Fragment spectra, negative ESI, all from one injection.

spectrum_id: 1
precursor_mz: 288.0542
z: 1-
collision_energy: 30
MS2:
80.965 (31.8) = HO3S-
114.933 (8.6)
128.035 (17.4) = C5H6NO3-
160.008 (10.0) = C5H6NO3S-
206.013 (21.7) = C6H8NO5S-
206.082 (100.0) = C11H12NO3-
208.012 (9.5)
253.081 (7.9)
288.053 (40.4) = precursor
//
Best ion formula, uncertain: C11H14NO6S-. tR 1.4 min.

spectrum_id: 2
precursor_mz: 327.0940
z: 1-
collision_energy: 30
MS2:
136.910 (22.0)
149.047 (100.0) = C6H5N4O-
151.887 (23.6)
180.899 (7.7)
196.896 (4.7)
204.069 (5.0)
236.976 (31.4)
281.978 (4.4)
//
The ion is C12H15N4O7-. tR 1.4 min.

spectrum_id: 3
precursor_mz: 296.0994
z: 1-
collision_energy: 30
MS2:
103.040 (2.1) = C4H7O3-
120.055 (1.1)
149.034 (1.1)
150.042 (39.4) = C5H4N5O-
164.057 (9.9) = C6H6N5O-
191.044 (1.1)
206.068 (3.8) = C8H8N5O2-
216.052 (1.1)
296.099 (100.0) = precursor
//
Likely formula C11H15N5O5 ([M-H]-, ion C11H14N5O5-). Class: Purine nucleosides. tR 1.4 min.
Ranked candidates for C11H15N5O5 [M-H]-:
- 2-O-Methylguanosine, COC1C(O)C(CO)OC1n1cnc2c(=O)[nH]c(N)nc21 (30%)
- COC1C(CO)OC(N2CN=C3C(=O)N=C(N)N=C32)C1O (4%)
- none of these (66%)

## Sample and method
Sample origin: Mus musculus
Instrument: Thermo Orbitrap Exploris 120
Treatment: saline control (gavage)
Material: ileal contents
Time: 8 weeks
Dose: 0 mg/kg
Extract: 80% methanol-water
Strain: C57BL/6J
Dataset: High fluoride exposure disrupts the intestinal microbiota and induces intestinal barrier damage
